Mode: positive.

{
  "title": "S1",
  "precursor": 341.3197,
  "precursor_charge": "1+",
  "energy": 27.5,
  "data": [[341.3211, 61, "C25H41+ precursor"], [217.1944, 16, "C16H25+"], [203.1797, 18, "C15H23+"], [191.1795, 10, "C14H23+"], [189.1637, 13, "C14H21+"], [177.1637, 8, "C13H21+"], [175.1480, 9, "C13H19+"], [173.1326, 8, "C13H17+"], [163.1479, 15, "C12H19+"], [161.1320, 15, "C12H17+"], [159.1170, 10, "C12H15+"], [149.1322, 21, "C11H17+"], [147.1168, 19, "C11H15+"], [145.1007, 7, "C11H13+"], [137.1325, 15, "C10H17+"], [135.1166, 25, "C10H15+"], [133.1010, 19, "C10H13+"], [123.1169, 27, "C9H15+"], [121.1012, 35, "C9H13+"], [119.0857, 24, "C9H11+"], [109.1014, 49, "C8H13+"], [107.0858, 36, "C8H11+"], [105.0702, 25, "C8H9+"], [97.1017, 9, "C7H13+"], [95.0859, 84, "C7H11+"], [93.0702, 33, "C7H9+"], [91.0547, 7, "C7H7+"], [85.1017, 9, "C6H13+"], [83.0859, 18, "C6H11+"], [81.0704, 100, "C6H9+"], [79.0547, 12, "C6H7+"], [71.0863, 14, "C5H11+"], [69.0706, 40, "C5H9+"], [67.0550, 26, "C5H7+"], [57.0707, 22, "C4H9+"], [55.0550, 14, "C4H7+"]]
}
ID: Composition C25H41+; not identified further.

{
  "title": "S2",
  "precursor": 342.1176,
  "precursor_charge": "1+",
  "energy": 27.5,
  "data": [[229.1544, 4], [209.0804, 31, "C11H13O4+"], [177.0544, 7, "C10H9O3+"], [167.0700, 100, "C9H11O3+"], [137.0594, 5, "C8H9O2+"], [134.0446, 5, "C4H8NO4+"], [107.0493, 3], [88.0397, 3], [86.0970, 4, "C5H12N+"], [72.0814, 3], [70.0658, 12, "C4H8N+"]]
}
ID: C15H20NO8+; most likely C15H19NO8 as [M+H]+. No structure assigned.
Structure candidates for C15H19NO8 [M+H]+, most likely first: 0.23 COc1cc(CCC(=O)NC(CC(=O)O)C(=O)O)cc(OC)c1O (in silico) | 0.77 something else

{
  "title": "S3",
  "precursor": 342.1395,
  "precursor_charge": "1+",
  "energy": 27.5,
  "data": [[180.0877, 100, "C7H10N5O+"], [147.0438, 3], [127.0389, 7, "C6H7O3+"], [110.0352, 4], [105.0184, 6, "C3H5O4+"], [87.0082, 4], [85.0289, 8, "C4H5O2+"], [69.0341, 3]]
}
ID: Composition C13H20N5O6+; not identified further.

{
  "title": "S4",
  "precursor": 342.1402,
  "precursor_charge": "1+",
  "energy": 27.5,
  "data": [[180.0877, 100, "C7H10N5O+"], [110.0351, 4]]
}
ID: Composition C13H20N5O6+; not identified further. Class: Purine nucleosides.

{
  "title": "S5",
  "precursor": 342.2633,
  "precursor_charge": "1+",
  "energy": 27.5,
  "data": [[307.2265, 55, "C19H31O3+ loss of H2O + NH3"], [293.2102, 9], [275.2004, 100, "C18H27O2+ loss of CH9NO2"], [257.1897, 9, "C18H25O+ loss of CH11NO3"], [163.1116, 7, "C11H15O+"], [159.1169, 10, "C12H15+"], [149.0960, 6, "C10H13O+"], [147.1167, 14, "C11H15+"], [145.1009, 10, "C11H13+"], [135.1168, 8, "C10H15+"], [133.1012, 14, "C10H13+"], [131.0854, 7, "C10H11+"], [123.0805, 7, "C8H11O+"], [121.1017, 11, "C9H13+"], [119.0857, 20, "C9H11+"], [117.0699, 8, "C9H9+"], [111.0804, 7, "C7H11O+"], [109.1013, 10, "C8H13+"], [109.0651, 33, "C7H9O+"], [107.0859, 18, "C8H11+"], [107.0494, 9, "C7H7O+"], [105.0702, 24, "C8H9+"], [100.0759, 6], [97.0651, 9, "C6H9O+"], [95.0861, 27, "C7H11+"], [95.0495, 13, "C6H7O+"], [93.0703, 22, "C7H9+"], [91.0546, 23, "C7H7+"], [83.0861, 14, "C6H11+"], [83.0496, 6, "C5H7O+"], [81.0705, 78, "C6H9+"], [79.0549, 17, "C6H7+"], [72.0813, 9], [69.0706, 17, "C5H9+"], [67.0550, 30, "C5H7+"], [55.0552, 16, "C4H7+"]]
}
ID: C19H36NO4+; most likely C19H32O4 as [M+NH4]+. No structure assigned.

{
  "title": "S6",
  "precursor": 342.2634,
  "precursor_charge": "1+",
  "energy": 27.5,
  "data": [[275.2000, 41, "C18H27O2+ loss of CH9NO2"], [230.2469, 15], [213.1478, 23, "C12H21O3+"], [195.1379, 20, "C12H19O2+"], [181.1223, 34, "C11H17O2+"], [159.1165, 20, "C12H15+"], [149.1323, 22, "C11H17+"], [147.1165, 26, "C11H15+"], [145.1009, 26, "C11H13+"], [135.1169, 68, "C10H15+"], [133.1013, 37, "C10H13+"], [131.0856, 20, "C10H11+"], [121.1009, 30, "C9H13+"], [119.0857, 33, "C9H11+"], [117.0698, 19, "C9H9+"], [111.0806, 10, "C7H11O+"], [109.1015, 21, "C8H13+"], [109.0646, 10, "C7H9O+"], [107.0858, 45, "C8H11+"], [105.0703, 44, "C8H9+"], [100.0759, 18], [97.0650, 14, "C6H9O+"], [95.0860, 52, "C7H11+"], [95.0495, 24, "C6H7O+"], [93.0703, 62, "C7H9+"], [91.0546, 42, "C7H7+"], [85.0653, 15, "C5H9O+"], [83.0860, 17, "C6H11+"], [81.0704, 100, "C6H9+"], [79.0548, 44, "C6H7+"], [72.0814, 29], [71.0498, 13, "C4H7O+"], [69.0706, 41, "C5H9+"], [67.0549, 82, "C5H7+"], [57.0706, 16, "C4H9+"], [55.0550, 37, "C4H7+"]]
}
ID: Composition C19H36NO4+; not identified further.

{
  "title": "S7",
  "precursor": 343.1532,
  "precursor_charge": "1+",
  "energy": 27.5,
  "data": [[343.1532, 64, "C20H23O5+ precursor"], [325.1428, 27, "C20H21O4+ loss of H2O"], [312.1306, 10], [311.1272, 100, "C19H19O4+ loss of CH4O"], [299.1272, 45, "C18H19O4+ loss of C2H4O"], [297.1122, 46, "C18H17O4+ loss of C2H6O"], [293.1164, 20, "C19H17O3+ loss of CH6O2"], [284.1042, 10, "C17H16O4+•"], [265.0853, 23, "C17H13O3+ loss of C3H10O2"], [237.0901, 14], [235.0749, 10], [233.0961, 12, "C17H13O+"], [219.1004, 22], [181.0853, 10, "C10H13O3+"], [181.0498, 16, "C9H9O4+"], [177.0902, 11], [175.0751, 57, "C11H11O2+"], [163.1113, 18, "C11H15O+"], [163.0751, 55, "C10H11O2+"], [162.0674, 29, "C10H10O2+•"], [161.0595, 62, "C10H9O2+"], [151.0754, 14, "C9H11O2+"], [149.0594, 11, "C9H9O2+"], [147.0437, 14, "C9H7O2+"], [137.0595, 95, "C8H9O2+"], [135.0804, 9, "C9H11O+"], [133.0645, 10, "C9H9O+"], [131.0490, 19, "C9H7O+"], [115.0542, 12, "C9H7+"], [107.0493, 31, "C7H7O+"], [105.0701, 18, "C8H9+"], [103.0545, 21, "C8H7+"], [95.0495, 9, "C6H7O+"], [91.0546, 17, "C7H7+"], [81.0705, 10, "C6H9+"], [79.0548, 10, "C6H7+"]]
}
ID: Composition C20H23O5+; not identified further.

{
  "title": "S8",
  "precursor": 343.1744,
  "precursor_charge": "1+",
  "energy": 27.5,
  "data": [[325.1642, 43, "C17H25O6+ loss of H2O"], [297.1695, 27, "C16H25O5+ loss of CH2O2"], [279.1586, 6, "C16H23O4+ loss of CH2O2 + H2O"], [229.1432, 22, "C12H21O4+"], [193.1222, 8, "C12H17O2+"], [183.1380, 9, "C11H19O2+"], [165.1273, 81, "C11H17O+"], [163.1118, 14, "C11H15O+"], [147.1166, 100, "C11H15+"], [137.0597, 10, "C8H9O2+"], [123.1169, 30, "C9H15+"], [123.0804, 6, "C8H11O+"], [121.1012, 30, "C9H13+"], [119.0856, 43, "C9H11+"], [109.1012, 8, "C8H13+"], [109.0649, 11, "C7H9O+"], [107.0858, 24, "C8H11+"], [105.0701, 51, "C8H9+"], [99.0806, 6, "C6H11O+"], [97.0652, 10, "C6H9O+"], [97.0286, 6, "C5H5O2+"], [95.0859, 30, "C7H11+"], [95.0496, 10, "C6H7O+"], [93.0703, 21, "C7H9+"], [91.0546, 32, "C7H7+"], [85.0651, 7, "C5H9O+"], [85.0289, 7, "C4H5O2+"], [83.0861, 10, "C6H11+"], [83.0497, 8, "C5H7O+"], [81.0705, 98, "C6H9+"], [79.0548, 21, "C6H7+"], [71.0498, 8, "C4H7O+"], [69.0705, 21, "C5H9+"], [69.0340, 6, "C4H5O+"], [67.0550, 35, "C5H7+"], [55.0550, 14, "C4H7+"]]
}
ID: Composition C17H27O7+; not identified further.

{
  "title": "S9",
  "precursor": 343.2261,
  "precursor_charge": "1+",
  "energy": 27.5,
  "data": [[343.2262, 100, "C22H31O3+ precursor"], [325.2155, 13, "C22H29O2+ loss of H2O"], [221.1535, 25, "C14H21O2+"], [189.1268, 10, "C13H17O+"], [165.0908, 16, "C10H13O2+"], [163.1115, 55, "C11H15O+"], [161.0957, 9, "C11H13O+"], [157.1011, 13, "C12H13+"], [151.0752, 34, "C9H11O2+"], [147.0805, 14, "C10H11O+"], [145.1010, 72, "C11H13+"], [143.0855, 11, "C11H11+"], [135.1169, 14, "C10H15+"], [135.0802, 22, "C9H11O+"], [133.1011, 16, "C10H13+"], [131.0858, 9, "C10H11+"], [130.0778, 12, "C10H10+•"], [123.0804, 22, "C8H11O+"], [121.1013, 15, "C9H13+"], [121.0648, 14, "C8H9O+"], [119.0856, 27, "C9H11+"], [117.0700, 24, "C9H9+"], [109.0650, 13, "C7H9O+"], [107.0858, 40, "C8H11+"], [105.0701, 69, "C8H9+"], [97.0651, 16, "C6H9O+"], [95.0859, 62, "C7H11+"], [95.0495, 47, "C6H7O+"], [93.0703, 57, "C7H9+"], [91.0547, 26, "C7H7+"], [81.0704, 25, "C6H9+"], [79.0548, 20, "C6H7+"], [71.0498, 18, "C4H7O+"], [69.0341, 9, "C4H5O+"], [67.0549, 20, "C5H7+"], [55.0550, 14, "C4H7+"]]
}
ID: Composition C22H31O3+; not identified further.

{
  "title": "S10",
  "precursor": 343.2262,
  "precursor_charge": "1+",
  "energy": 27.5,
  "data": [[343.2262, 100, "C22H31O3+ precursor"], [325.2156, 9, "C22H29O2+ loss of H2O"], [221.1533, 22, "C14H21O2+"], [189.1272, 8, "C13H17O+"], [165.0906, 12, "C10H13O2+"], [163.1115, 46, "C11H15O+"], [161.0960, 7, "C11H13O+"], [157.1007, 7, "C12H13+"], [151.0752, 33, "C9H11O2+"], [147.0802, 9, "C10H11O+"], [145.1010, 56, "C11H13+"], [143.0855, 7, "C11H11+"], [135.1168, 10, "C10H15+"], [135.0803, 17, "C9H11O+"], [133.1010, 11, "C10H13+"], [131.0855, 7, "C10H11+"], [130.0779, 9, "C10H10+•"], [123.0803, 16, "C8H11O+"], [121.1012, 14, "C9H13+"], [121.0650, 12, "C8H9O+"], [119.0857, 18, "C9H11+"], [117.0699, 19, "C9H9+"], [109.0651, 9, "C7H9O+"], [107.0857, 34, "C8H11+"], [105.0702, 48, "C8H9+"], [97.0651, 12, "C6H9O+"], [95.0859, 54, "C7H11+"], [95.0496, 36, "C6H7O+"], [93.0703, 46, "C7H9+"], [91.0547, 21, "C7H7+"], [81.0704, 20, "C6H9+"], [79.0548, 15, "C6H7+"], [71.0499, 13, "C4H7O+"], [67.0549, 16, "C5H7+"], [57.0707, 7, "C4H9+"], [55.0550, 11, "C4H7+"]]
}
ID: Composition C22H31O3+; not identified further.

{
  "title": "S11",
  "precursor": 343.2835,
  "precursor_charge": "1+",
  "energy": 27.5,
  "data": [[325.2738, 73, "C20H37O3+ loss of H2O"], [251.2368, 87, "C17H31O+ loss of C3H8O3"], [240.2321, 19], [233.2258, 83, "C17H29+"], [163.1481, 16, "C12H19+"], [151.1479, 12, "C11H19+"], [149.1326, 36, "C11H17+"], [145.1009, 8, "C11H13+"], [139.1112, 12, "C9H15O+"], [137.1321, 15, "C10H17+"], [135.1168, 65, "C10H15+"], [125.0962, 12, "C8H13O+"], [123.1169, 18, "C9H15+"], [121.1011, 82, "C9H13+"], [111.1169, 18, "C8H15+"], [111.0807, 8, "C7H11O+"], [109.1013, 37, "C8H13+"], [107.0856, 43, "C8H11+"], [100.0758, 8], [97.1017, 48, "C7H13+"], [97.0652, 32, "C6H9O+"], [95.0859, 98, "C7H11+"], [93.0702, 69, "C7H9+"], [91.0547, 15, "C7H7+"], [85.0655, 7, "C5H9O+"], [83.0860, 79, "C6H11+"], [83.0495, 9, "C5H7O+"], [81.0704, 100, "C6H9+"], [79.0548, 49, "C6H7+"], [75.0447, 8, "C3H7O2+"], [71.0861, 22, "C5H11+"], [69.0705, 99, "C5H9+"], [67.0549, 74, "C5H7+"], [57.0706, 40, "C4H9+"], [57.0342, 15, "C3H5O+"], [55.0550, 72, "C4H7+"]]
}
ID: Lipid MG 17:1 (C20H38O4, [M+H]+); chains and positions are not fixed.

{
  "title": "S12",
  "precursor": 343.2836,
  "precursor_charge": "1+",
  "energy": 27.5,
  "data": [[325.2739, 11, "C20H37O3+ loss of H2O"], [307.2631, 22, "C20H35O2+ loss of 2 H2O"], [295.2638, 11, "C19H35O2+ loss of CH4O2"], [191.0336, 20], [181.1225, 13, "C11H17O2+"], [181.0495, 16], [163.1116, 28, "C11H15O+"], [161.0594, 9], [153.1271, 9, "C10H17O+"], [145.1011, 10, "C11H13+"], [139.1116, 27, "C9H15O+"], [137.0598, 15, "C8H9O2+"], [135.1167, 13, "C10H15+"], [133.1013, 9, "C10H13+"], [123.1169, 29, "C9H15+"], [121.1012, 16, "C9H13+"], [119.0853, 12, "C9H11+"], [111.1170, 28, "C8H15+"], [109.1014, 29, "C8H13+"], [107.0856, 22, "C8H11+"], [105.0701, 15, "C8H9+"], [99.0809, 9, "C6H11O+"], [97.0651, 10, "C6H9O+"], [95.0859, 42, "C7H11+"], [95.0496, 22, "C6H7O+"], [93.0703, 22, "C7H9+"], [91.0546, 12, "C7H7+"], [85.0652, 13, "C5H9O+"], [85.0289, 15, "C4H5O2+"], [83.0861, 12, "C6H11+"], [81.0704, 66, "C6H9+"], [79.0547, 12, "C6H7+"], [69.0706, 100, "C5H9+"], [69.0342, 12, "C4H5O+"], [67.0549, 18, "C5H7+"], [55.0550, 23, "C4H7+"]]
}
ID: C20H39O4+; most likely C20H38O4 as [M+H]+. No structure assigned.

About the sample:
Organism listed for the study: Pithecellobium dulce
Acquired on: Q Exactive
Dataset: Reference metabolome of Pithecellobium dulce, several tissues, redundant spectra removed
